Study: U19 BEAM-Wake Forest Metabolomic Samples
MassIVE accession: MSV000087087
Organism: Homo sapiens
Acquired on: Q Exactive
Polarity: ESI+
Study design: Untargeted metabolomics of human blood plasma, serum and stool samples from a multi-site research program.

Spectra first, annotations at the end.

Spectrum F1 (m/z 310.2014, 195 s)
- major (>20%): 85.029 [C4H5O2+]	167.107 [C10H15O2+ (loss of C7H13NO2)]	251.128 [C14H19O4+ (loss of C3H9N)]	310.201 [C17H28NO4+ (precursor)]
- minor (<20%): 60.081 [C3H10N+]	121.101 [C9H13+ (loss of C8H15NO4)]	123.042	149.096 [C10H13O+ (loss of C7H15NO3)]	195.100	237.110	243.033	252.131
Spectrum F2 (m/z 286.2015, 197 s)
- major (>20%): 85.029 [C4H5O2+]	286.201 [C15H28NO4+ (precursor)]
- minor (<20%): 60.081 [C3H10N+]	86.032	227.128 [C12H19O4+ (loss of C3H9N)]
Spectrum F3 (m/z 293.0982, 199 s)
- major (>20%): 132.066 [C5H10NO3+ (loss of C5H7NO5)]	160.061 [C6H10NO4+ (*CCN(CC(=O)O)CC(=O)O)]
- minor (<20%): 88.039 [C3H6NO2+]	90.977	101.060	114.055 [C5H8NO2+ (loss of C5H9NO6)]	133.069	161.064	293.098 [C10H17N2O8+ (precursor)]
Spectrum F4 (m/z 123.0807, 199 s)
- major (>20%): 56.965	70.013	79.018 [C5H3O+ (loss of C3H8)]	88.023	123.081 [C8H11O+ (precursor)]
- minor (<20%): 61.008	100.024
Spectrum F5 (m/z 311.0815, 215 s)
- major (>20%): 85.029 [C4H5O2+]	156.011 [C6H6NO2S+ (loss of C6H9N3O2)]	156.077 [C6H10N3O2+ (loss of C6H5NO2S)]	311.081 [C12H15N4O4S+ (precursor)]
- minor (<20%): 60.081 [C3H10N+]	108.045 [C6H6NO+]	109.101 [C8H13+]	133.102 [C10H13+ (loss of C2H2N4O4S)]	144.102	183.051 [C6H7N4O3+ (loss of C6H8OS)]	206.066	245.104 [C12H13N4O2+ (loss of H2O2S)]
Spectrum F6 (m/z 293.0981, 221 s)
- major (>20%): 132.066 [C5H10NO3+ (loss of C5H7NO5)]	160.061 [C6H10NO4+ (*CCN(CC(=O)O)CC(=O)O)]
- minor (<20%): 86.060 [C4H8NO+]	90.977	114.055 [C5H8NO2+ (loss of C5H9NO6)]	158.964	161.064	293.098 [C10H17N2O8+ (precursor)]
Spectrum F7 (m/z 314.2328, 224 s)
- major (>20%): 85.029 [C4H5O2+]	314.233 [C17H32NO4+ (precursor)]
- minor (<20%): 60.081 [C3H10N+]	69.070 [C5H9+]	135.081 [C9H11O+ (loss of C8H21NO3)]	255.113	255.159 [C14H23O4+ (loss of C3H9N)]
Spectrum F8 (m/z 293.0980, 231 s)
- major (>20%): 90.977	132.066 [C5H10NO3+ (loss of C5H7NO5)]	160.061 [C6H10NO4+ (*CCN(CC(=O)O)CC(=O)O)]
- minor (<20%): 86.060 [C4H8NO+]	88.039 [C3H6NO2+]	114.055 [C5H8NO2+ (loss of C5H9NO6)]	158.964	161.064	293.098 [C10H17N2O8+ (precursor)]
Spectrum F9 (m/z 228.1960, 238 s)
- major (>20%): 67.055 [C5H7+ (loss of C8H19NO2)]	81.070 [C6H9+ (loss of C7H17NO2)]	83.086 [C6H11+ (loss of C7H15NO2)]	95.086 [C7H11+ (loss of C6H15NO2)]	97.101 [C7H13+ (loss of C6H13NO2)]	109.101 [C8H13+ (loss of C5H13NO2)]	119.975	128.951	163.940	163.965	175.148 [C13H19+ (loss of 2 H2O + NH3)]	193.159 [C13H21O+ (loss of H2O + NH3)]
- minor (<20%): 55.055 [C4H7+ (loss of C9H19NO2)]	69.070 [C5H9+ (loss of C8H17NO2)]	105.935	119.086 [C9H11+ (loss of C4H15NO2)]	133.102 [C10H13+ (loss of C3H13NO2)]	186.957
Spectrum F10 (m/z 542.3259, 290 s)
- major (>20%): 86.097 [C5H12N+]	104.107 [C5H14NO+]	184.074 [C5H15NO4P+]
- minor (<20%): 60.081 [C3H10N+]	105.111	125.000 [C2H6O4P+]	185.077
Spectrum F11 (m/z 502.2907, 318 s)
- major (>20%): 120.966	195.003 [C3H9NaO6P+]	339.289 [C21H39O3+ (loss of C2H7NNaO4P)]	441.238 [C21H39NaO6P+ (loss of C2H7NO)]	459.248 [C21H41NaO7P+ (loss of C2H5N)]	460.252
- minor (<20%): 51.027	69.070	81.070 [C6H9+]	83.086 [C6H11+]	95.086 [C7H11+]	145.998 [C2H6NNaO3P+]	164.008 [C2H8NNaO4P+]	176.993 [C3H7NaO5P+]	340.292	379.283 [C21H40NaO4+ (loss of C2H6NO3P)]	442.241	502.291 [C23H46NNaO7P+ (precursor)]
Spectrum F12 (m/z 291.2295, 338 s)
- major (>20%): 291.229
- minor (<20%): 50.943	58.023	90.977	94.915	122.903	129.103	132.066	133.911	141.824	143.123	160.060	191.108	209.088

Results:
F1 (310.2014): CAR 10:3, C17H27NO4, [M+H]+; acylcarnitine by its class-specific fragments.
F2 (286.2015): Ion formula C15H28NO4+; adduct and structure open.
F3 (293.0982): [M+H]+, C10H16N2O8, O=C(O)CN(CCN(CC(=O)O)CC(=O)O)CC(=O)O, EDTA [level 2]
F4 (123.0807): Ion C8H11O+, likely [M+H]+ of C8H10O; structure open.
F5 (311.0815): Ion C12H15N4O4S+, likely [M+H]+ of C12H14N4O4S; structure open. Class: Benzene and substituted derivatives.
Structure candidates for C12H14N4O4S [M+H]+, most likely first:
27% Sulfadimethoxine, COc1cc(NS(=O)(=O)c2ccc(N)cc2)nc(OC)n1
22% Sulfadoxine, COc1ncnc(NS(=O)(=O)c2ccc(N)cc2)c1OC
14% sulphamoprine, COc1cc(OC)nc(NS(=O)(=O)c2ccc(N)cc2)n1
37% not listed
F6 (293.0981): EDTA, C10H16N2O8, [M+H]+, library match (level 2). SMILES O=C(O)CN(CCN(CC(=O)O)CC(=O)O)CC(=O)O
F7 (314.2328): Level 3: CAR 10:1 | C17H31NO4 | [M+H]+.
F8 (293.0980): EDTA, O=C(O)CN(CCN(CC(=O)O)CC(=O)O)CC(=O)O; C10H16N2O8, [M+H]+. No standard was run. Class: Carboxylic acids and derivatives.
Structure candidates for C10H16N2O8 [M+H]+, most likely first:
92% EDTA, O=C(O)CN(CCN(CC(=O)O)CC(=O)O)CC(=O)O
8% not listed
F9 (228.1960): Ion formula C13H26NO2+; adduct and structure open.
F10 (542.3259): Fragments are those of a lysophosphatidylcholine. Mass fits LPC 20:5, C28H48NO7P, as [M+H]+.
F11 (502.2907): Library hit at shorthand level: LPE 18:1 | C23H46NO7P | [M+Na]+. Double-bond position and branching are not determined.
F12 (291.2295): Unknown.
